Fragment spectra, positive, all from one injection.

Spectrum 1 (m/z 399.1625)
62.982	55
64.978	181
80.948	519
82.945	126
90.977	420
107.967	457
123.041	148	C5H8NaO2+
128.953	76
135.003	69
137.057	47	C6H10NaO2+
147.003	50
149.018	129
164.921	154
176.922	130
184.888	108
194.935	45
195.062	250	C8H12NaO4+
209.078	866	C9H14NaO4+
210.082	90
213.073	712	C8H14NaO5+
214.076	68
295.115	999	C13H20NaO6+
296.117	118
299.109	316
300.112	58
399.162	619	precursor
Interpretation: Likely formula C17H28O9 ([M+Na]+, ion C17H28NaO9+). Class: Carboxylic acids and derivatives. Estimated probability 0.99. tR 0.1 min.

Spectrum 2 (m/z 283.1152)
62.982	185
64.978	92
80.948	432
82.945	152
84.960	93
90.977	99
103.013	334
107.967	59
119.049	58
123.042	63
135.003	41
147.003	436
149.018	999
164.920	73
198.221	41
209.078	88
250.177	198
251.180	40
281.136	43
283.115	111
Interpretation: No confident match or formula. tR 0.3 min.

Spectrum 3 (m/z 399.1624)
62.982	42
64.978	307
80.948	633
82.945	207
90.977	383
107.967	471
123.042	147	C5H8NaO2+
127.036	46	C4H8NaO3+
128.953	76
135.003	130
147.003	44
149.018	88
164.920	123
181.083	51	C8H14NaO3+
184.889	57
194.935	270
195.062	210	C8H12NaO4+
209.078	915	C9H14NaO4+
210.081	114
213.073	772	C8H14NaO5+
214.076	58
262.921	51
267.120	43	C12H20NaO5+
295.115	999	C13H20NaO6+
296.118	170
299.110	449	C12H20NaO7+
300.113	55
399.161	812	precursor
Interpretation: Likely formula C17H28O9 ([M+Na]+, ion C17H28NaO9+). Class: Carboxylic acids and derivatives. Estimated probability 0.99. tR 0.4 min.

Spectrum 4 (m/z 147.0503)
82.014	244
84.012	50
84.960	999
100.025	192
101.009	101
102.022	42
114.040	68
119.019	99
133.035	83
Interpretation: Unknown. tR 0.5 min.

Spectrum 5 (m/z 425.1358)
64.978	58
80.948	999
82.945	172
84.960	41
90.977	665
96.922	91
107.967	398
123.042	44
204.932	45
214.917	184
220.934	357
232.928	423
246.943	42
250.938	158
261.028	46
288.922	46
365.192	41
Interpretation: Not annotated. tR 0.8 min.

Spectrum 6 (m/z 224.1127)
56.965	112
62.061	268	C2H8NO+
74.061	238	C3H8NO+
84.960	930
86.060	377	C4H8NO+
90.977	96
97.029	134	C5H5O2+
98.976	91
102.970	76
114.956	80
128.071	109	C6H10NO2+ (loss of C2H8O4)
149.012	76
158.081	276	C7H12NO3+ (loss of CH6O3)
160.923	85
170.081	93	C8H12NO3+ (loss of 3 H2O)
178.959	92
188.092	522	C8H14NO4+ (loss of 2 H2O)
188.919	85
190.951	347
194.982	147
197.012	194
206.102	999	C8H16NO5+ (loss of H2O)
206.929	216
207.106	99
208.962	354
210.953	151
211.028	160
211.951	73
Interpretation: Composition C8H18NO6+; not identified further. Estimated probability 0.98. tR 1.0 min.

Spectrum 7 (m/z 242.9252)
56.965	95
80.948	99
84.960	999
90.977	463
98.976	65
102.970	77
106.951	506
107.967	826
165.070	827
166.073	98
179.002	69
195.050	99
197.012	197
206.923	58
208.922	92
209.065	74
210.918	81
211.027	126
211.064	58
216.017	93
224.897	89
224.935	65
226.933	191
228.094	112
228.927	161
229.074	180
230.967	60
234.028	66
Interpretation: No confident match or formula. tR 1.0 min.

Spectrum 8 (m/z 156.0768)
84.960	298
88.953	82
92.950	44
93.936	49
95.061	55	C5H7N2+ (loss of CH3NO2)
106.944	132
108.959	124
110.071	999	C5H8N3+ (loss of CH2O2)
111.075	57
115.964	74
116.972	175
119.019	60
142.035	112
152.969	41
156.077	244	precursor
Interpretation: Likely formula C6H9N3O2 ([M+H]+, ion C6H10N3O2+). Estimated probability 0.91. tR 1.1 min.
Ranked candidates for C6H9N3O2 [M+H]+: histidine, NC(Cc1c[nH]cn1)C(=O)O (0.34); Cc1ncc(N)n1CC(=O)O (in silico) (0.03); other (0.63)

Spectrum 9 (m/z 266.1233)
86.060	139	C4H8NO+
87.044	106	C4H7O2+
97.029	51	C5H5O2+
98.060	154	C5H8NO+
98.976	55
104.071	87	C4H10NO2+
104.107	148	C5H14NO+
112.896	159
114.893	95
116.071	140	C5H10NO2+
128.071	40	C6H10NO2+
144.981	60
158.996	70
182.081	186	C9H12NO3+ (loss of CH8O4)
194.081	65	C10H12NO3+ (loss of H8O4)
212.091	53	C10H14NO4+ (loss of 3 H2O)
230.102	320	C10H16NO5+ (loss of 2 H2O)
231.105	45
248.112	999	C10H18NO6+ (loss of H2O)
249.116	128
Interpretation: Likely formula C10H19NO7 ([M+H]+, ion C10H20NO7+). Class: Carboxylic acids and derivatives. Estimated probability 0.96. tR 1.2 min.
Ranked candidates for C10H19NO7 [M+H]+: 1-[(3-carboxypropyl)amino]-1-deoxy-fructofuranose, O=C(O)CCCNCC1(O)OC(CO)C(O)C1O (0.30); O=C(O)CCCNCC1(O)OCC(O)C(O)C1O (0.09); O=C(O)CCCNC1C(O)OC(CO)C(O)C1O (0.06); O=C(O)CCCNCC(=O)C(O)C(O)C(O)CO (0.04); O=C(O)CCCNCC1OC(O)(CO)C(O)C1O (0.03); other (0.48)

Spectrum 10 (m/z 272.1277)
107.049	999	C7H7O+ hydroxybenzyl
108.053	75
110.060	79
123.044	136	C7H7O2+
143.049	58	C10H7O+
145.065	112	C10H9O+
161.059	360	C10H9O2+
162.063	44
237.090	48	C16H13O2+ (loss of H2O + NH3)
255.101	582
256.104	121
272.128	292	precursor
Interpretation: Putatively Higenamine (C16H17NO3, [M+H]+): C(c1ccc(O)cc1)C1NCCc2cc(O)c(O)cc21. Compound class: Organoheterocyclic compounds > Isoquinolines and derivatives. tR 1.2 min.

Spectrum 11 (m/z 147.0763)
84.045	999	C4H6NO+ (loss of CH5NO2)
84.081	74
101.071	46	C4H9N2O+ (loss of CH2O2)
102.055	121	C4H8NO2+ (loss of CH3NO)
130.050	757	C5H8NO3+ (loss of NH3)
131.053	41
147.076	48	precursor
Interpretation: Neutral formula C5H10N2O3 ([M+H]+); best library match Glutamine, SMILES N=C(O)CCC(N)C(=O)O. Belongs to Carboxylic acids and derivatives. tR 1.2 min.

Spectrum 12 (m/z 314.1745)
58.066	70	C3H8N+
97.029	106	C5H5O2+
107.049	828	C7H7O+
108.053	57
121.065	73	C8H9O+
136.062	188
145.065	173	C10H9O+
151.075	207	C9H11O2+
165.091	47	C10H13O2+
177.091	54	C11H13O2+
189.091	303	C12H13O2+
190.094	42
252.114	83
268.109	64
269.116	52
271.132	139	C17H19O3+ (loss of C2H5N)
283.132	965	C18H19O3+ (loss of CH5N)
284.136	212
285.148	43
298.106	50
299.114	296
300.118	59
314.174	999	precursor
Interpretation: Composition C19H24NO3+; not identified further. Class: Isoquinolines and derivatives. Estimated probability 1.00. tR 1.2 min.

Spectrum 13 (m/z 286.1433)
107.049	999	C7H7O+ hydroxybenzyl
108.053	76
123.044	66
137.059	142	C8H9O2+
143.049	113	C10H7O+
145.065	118	C10H9O+
161.059	79
164.070	95
175.075	226	C11H11O2+
178.086	44	C10H12NO2+ from *C1NCCc2cc(OC)c(O)cc21
209.096	59	C15H13O+ (loss of C2H7NO2)
237.090	187	C16H13O2+ (loss of CH7NO)
255.101	54
269.117	638	C17H17O3+ (loss of NH3)
270.120	145
286.143	396	precursor
Interpretation: [M+H]+ of Coclaurine (C17H19NO3); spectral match. c1cc(O)ccc1CC1NCCc2cc(OC)c(O)cc21. Belongs to Organoheterocyclic compounds > Isoquinolines and derivatives. tR 1.2 min.

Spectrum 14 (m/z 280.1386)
69.034	53	C4H5O+
72.081	369	C4H10N+
84.081	80	C5H10N+
85.029	93	C4H5O2+
97.029	162	C5H5O2+
102.092	61	C5H12NO+
118.086	441	C5H12NO2+
120.065	48	C4H10NO3+
127.039	152	C6H7O3+
130.086	341	C6H12NO2+
143.057	65
144.065	61	C6H10NO3+
145.049	45	C6H9O4+
149.023	43	C8H5O3+
161.068	48
191.038	85
196.096	132	C10H14NO3+ (loss of CH8O4)
198.112	202	C10H16NO3+ (loss of CH6O4)
200.043	57
216.123	999	C10H18NO4+ (loss of CH2O2 + H2O)
217.126	128
234.133	185	C10H20NO5+ (loss of CH2O2)
244.117	912	C11H18NO5+ (loss of 2 H2O)
245.121	150
246.097	81	C10H16NO6+ (loss of CH6O)
262.128	876	C11H20NO6+ (loss of H2O)
263.131	125
264.108	49	C10H18NO7+ (loss of CH4)
Interpretation: Likely formula C11H21NO7 ([M+H]+, ion C11H22NO7+). Class: Carboxylic acids and derivatives. Estimated probability 0.98. tR 1.3 min.
Ranked candidates for C11H21NO7 [M+H]+: N-(1-Deoxy-1-fructosyl)valine, CC(C)C(NCC1(O)OC(CO)C(O)C1O)C(=O)O (0.16); CC(C)C(NCC(=O)C(O)C(O)C(O)CO)C(=O)O (0.08); N-(1-deoxy-fructopyranos-1-yl)-valine betaine, CC(C)C(NCC1(O)OCC(O)C(O)C1O)C(=O)O (0.07); other (0.69)

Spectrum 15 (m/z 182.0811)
91.055	45	C7H7+ (loss of C2H5NO3)
105.034	42
119.049	162	C8H7O+ (loss of CH5NO2)
123.044	334	C7H7O2+ (loss of C2H5NO)
136.076	999	C8H10NO+ (loss of CH2O2)
137.079	86
147.044	199	C9H7O2+ (loss of H2O + NH3)
163.075	53
165.054	443	C9H9O3+ (loss of NH3)
166.058	47
180.102	70
182.081	76	precursor
Interpretation: C9H11NO3, seen as [M+H]+. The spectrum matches Tyrosine, NC(Cc1ccc(O)cc1)C(=O)O (MSI level 2). (Organic acids and derivatives > Carboxylic acids and derivatives). tR 1.3 min.

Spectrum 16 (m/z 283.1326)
107.049	452	C7H7O+
145.065	83	C10H9O+
151.075	62	C9H11O2+
152.056	76
189.091	141	C12H13O2+ (loss of C6H6O)
191.085	209	C15H11+ (loss of C3H8O3)
219.080	999	C16H11O+ (loss of C2H8O2)
220.084	242
236.083	40
251.106	938	C17H15O2+ (loss of CH4O)
252.110	255
283.130	227	precursor
Interpretation: Composition C18H19O3+; not identified further. May be an in-source fragment. Estimated probability 0.93. tR 1.3 min.

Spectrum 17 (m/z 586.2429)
102.092	83	C5H12NO+
112.896	89
123.044	353	C7H7O2+
147.044	124	C9H7O2+
165.054	70	C9H9O3+
202.107	41	C9H16NO4+
256.133	45	C16H18NO2+
359.127	90	C23H19O4+
377.137	57
388.129	133
389.137	105
391.153	218
392.157	58
403.153	999	C25H23O5+
404.156	276
405.165	41	C32H21+
434.196	455	C26H28NO5+
435.199	135
555.201	80	C33H31O8+ (loss of CH5N)
586.244	52	precursor
Interpretation: Likely formula C34H35NO8 ([M+H]+, ion C34H36NO8+). Estimated probability 0.95. tR 1.3 min.

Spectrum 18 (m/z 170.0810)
89.071	60
112.896	109
134.060	128	C8H8NO+ (loss of 2 H2O)
139.039	71	C7H7O3+ (loss of CH5N)
152.070	999	C8H10NO2+ (loss of H2O)
153.074	101
170.081	314	precursor
Interpretation: Composition C8H12NO3+; not identified further. Estimated probability 1.00. tR 1.3 min.

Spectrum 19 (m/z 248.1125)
72.081	96	C4H10N+
85.029	83	C4H5O2+
86.060	373	C4H8NO+
86.097	183	C5H12N+
87.044	359	C4H7O2+
97.029	310	C5H5O2+
98.060	597	C5H8NO+
98.097	85	C6H12N+
104.071	166	C4H10NO2+
112.896	120
114.893	105
116.071	329	C5H10NO2+
127.039	87	C6H7O3+
128.071	118	C6H10NO2+
129.004	110
144.066	81	C6H10NO3+
147.013	83
161.096	91
164.070	104	C9H10NO2+ (loss of CH8O4)
182.081	469	C9H12NO3+ (loss of CH6O3)
186.112	92	C9H16NO3+ (loss of CH2O3)
194.081	110	C10H12NO3+ (loss of 3 H2O)
200.128	116
212.092	137	C10H14NO4+ (loss of 2 H2O)
230.102	631	C10H16NO5+ (loss of H2O)
230.138	596
232.117	98
248.112	999	precursor
Interpretation: Composition C10H18NO6+; not identified further. Class: Carboxylic acids and derivatives. Estimated probability 1.00. tR 1.3 min.

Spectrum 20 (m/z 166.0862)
119.049	59	C8H7O+ (loss of CH5NO)
120.081	999	C8H10N+ (loss of CH2O2)
121.084	99
123.044	165	C7H7O2+ (loss of C2H5N)
131.049	42	C9H7O+ (loss of H2O + NH3)
147.044	49
166.086	161	precursor
Interpretation: Composition C9H12NO2+; not identified further. Class: Carboxylic acids and derivatives. Estimated probability 1.00. tR 1.3 min.

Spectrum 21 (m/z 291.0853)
123.044	526	C7H7O2+
124.047	43
139.039	999	C7H7O3+
140.042	77
147.044	188	C9H7O2+
165.054	147	C9H9O3+
207.065	131	C11H11O4+ (loss of C4H4O2)
289.125	82
Interpretation: Putatively epicatechin (C15H14O6, [M+H]+): Oc1cc(O)c2c(c1)OC(c1ccc(O)c(O)c1)C(O)C2 The spectrum does not separate it from 3`,4,4`,5,7-Pentahydroxyflavan (Oc1cc(O)c2c(c1)OC(c1ccc(O)c(O)c1)CC2O). Compound class: Flavonoids. tR 1.3 min.

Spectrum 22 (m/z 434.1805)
85.029	137	C4H5O2+
86.097	257	C5H12N+
107.049	543	C7H7O+
112.896	222
118.086	145	C5H12NO2+
123.044	263	C7H7O2+
132.102	314	C6H14NO2+
158.996	196
161.059	289	C10H9O2+
170.996	141
177.055	219	C10H9O3+
181.049	142	C9H9O4+
189.007	118
219.017	322
219.064	126
237.027	145	C10H7NO6+•
249.027	145	C11H7NO6+•
250.107	376	C13H16NO4+
255.101	999	C16H15O3+
256.104	185
272.128	644	C16H18NO3+
273.004	107
273.132	101
279.038	209	C12H9NO7+•
329.101	97
416.169	717
417.173	218
434.180	305	precursor
Interpretation: Likely formula C22H27NO8 ([M+H]+, ion C22H28NO8+). Estimated probability 0.97. tR 1.3 min.
Ranked candidates for C22H27NO8 [M+H]+: OCC1OC(Oc2ccc(CC3NCCc4cc(O)c(O)cc43)cc2)C(O)C(O)C1O (0.31); OCC1OC(Oc2c(O)ccc3c2C(Cc2ccc(O)cc2)NCC3)C(O)C(O)C1O (0.04); OCC1OC(Oc2cc3c(cc2O)CCNC3Cc2ccc(O)cc2)C(O)C(O)C1O (in silico) (0.03); other (0.62)

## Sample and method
Organism: Nelumbo nucifera
MS platform: Q Exactive
Study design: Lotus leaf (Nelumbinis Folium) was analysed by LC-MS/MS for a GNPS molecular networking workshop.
Method: Q Exactive
Material: leaf
Study: Workshop molecular network
Accession: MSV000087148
